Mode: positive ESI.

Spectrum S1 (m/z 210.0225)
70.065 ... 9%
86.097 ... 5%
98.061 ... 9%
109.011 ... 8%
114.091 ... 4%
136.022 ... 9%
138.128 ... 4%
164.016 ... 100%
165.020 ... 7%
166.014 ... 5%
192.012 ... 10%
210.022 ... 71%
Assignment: C9H8NO3S+; most likely C9H7NO3S as [M+H]+. No structure assigned. (p = 0.99). Retention 3.9 min.
Ranked candidates for C9H7NO3S [M+H]+: 2-(2-oxo-1,3-benzothiazol-3-yl)acetic acid, O=C(O)Cn1c(=O)sc2ccccc21 (0.17); 2-(2-thiophen-2-yl-1,3-oxazol-4-yl)acetic acid, O=C(O)Cc1coc(-c2cccs2)n1 (0.09); not listed (0.74)
Annotated peaks: m/z 109.011 C6H5S+; m/z 136.022 C7H6NS+ (C2H2O3 lost); m/z 164.016 C8H6NOS+ (CH2O2 lost); m/z 192.012 C9H6NO2S+ (H2O lost); m/z 210.022 C9H8NO3S+ (precursor)

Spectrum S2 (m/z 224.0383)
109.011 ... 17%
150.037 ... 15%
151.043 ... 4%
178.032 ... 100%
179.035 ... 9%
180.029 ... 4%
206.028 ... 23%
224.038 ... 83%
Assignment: C10H10NO3S+; most likely C10H9NO3S as [M+H]+. No structure assigned. (p = 0.99). Retention 4.3 min.
Ranked candidates for C10H9NO3S [M+H]+: 2-(2-oxo-1,3-benzothiazol-3-yl)propanoic acid, CC(C(=O)O)n1c(=O)sc2ccccc21 (0.10); 2-(3-oxo-1,2-benzothiazol-2-yl)propanoic acid, CC(C(=O)O)n1sc2ccccc2c1=O (0.04); not listed (0.86)
Annotated peaks: m/z 109.011 C6H5S+; m/z 150.037 C8H8NS+ (C2H2O3 lost); m/z 178.032 C9H8NOS+ (CH2O2 lost); m/z 206.028 C10H8NO2S+ (H2O lost); m/z 224.038 C10H10NO3S+ (precursor)

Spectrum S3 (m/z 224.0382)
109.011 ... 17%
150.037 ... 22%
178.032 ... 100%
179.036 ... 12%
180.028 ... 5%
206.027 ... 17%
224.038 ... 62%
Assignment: C10H10NO3S+; most likely C10H9NO3S as [M+H]+. No structure assigned. (p = 0.99). Retention 4.3 min.
Ranked candidates for C10H9NO3S [M+H]+: 2-(2-oxo-1,3-benzothiazol-3-yl)propanoic acid, CC(C(=O)O)n1c(=O)sc2ccccc21 (0.10); 2-(3-oxo-1,2-benzothiazol-2-yl)propanoic acid, CC(C(=O)O)n1sc2ccccc2c1=O (0.04); not listed (0.86)
Annotated peaks: m/z 109.011 C6H5S+; m/z 150.037 C8H8NS+ (C2H2O3 lost); m/z 178.032 C9H8NOS+ (CH2O2 lost); m/z 206.027 C10H8NO2S+ (H2O lost); m/z 224.038 C10H10NO3S+ (precursor)

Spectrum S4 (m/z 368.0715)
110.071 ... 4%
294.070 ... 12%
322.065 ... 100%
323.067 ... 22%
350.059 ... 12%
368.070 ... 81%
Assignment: Level 4: C16H13F3N3O2S+. Retention 5.2 min.
Annotated peaks: m/z 322.065 C15H11F3N3S+ (CH2O2 lost); m/z 350.059 C16H11F3N3OS+ (H2O lost); m/z 368.070 C16H13F3N3O2S+ (precursor)

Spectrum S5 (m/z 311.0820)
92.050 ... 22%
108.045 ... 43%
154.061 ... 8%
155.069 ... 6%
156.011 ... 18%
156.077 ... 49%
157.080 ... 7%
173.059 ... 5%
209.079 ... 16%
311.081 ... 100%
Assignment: Formula C12H14N4O4S, ion [M+H]+. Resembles Sulfadimethoxine (COc1cc(NS(=O)(=O)c2ccc(N)cc2)nc(OC)n1) but not peak for peak; possibly an isomer. Alternative with the same formula: Sulfadoxine (COc1ncnc(NS(=O)(=O)c2ccc(N)cc2)c1OC). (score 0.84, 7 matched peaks). Retention 5.5 min.
Annotated peaks: m/z 92.050 C6H6N+; m/z 108.045 C6H6NO+; m/z 154.061 C6H8N3O2+; m/z 156.011 C6H6NO2S+; m/z 156.077 C6H10N3O2+; m/z 311.081 C12H15N4O4S+ (precursor)

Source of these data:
Species: Burkholderia cenocepacia
Mass spectrometer: impact II
Method: positive mode, impact II
Genotype: wild type
Strain: J2315
Medium: synthetic CF sputum medium (SCFM2)
Title: 04142022 B.cenocepacia pigment specific metabolism
Accession: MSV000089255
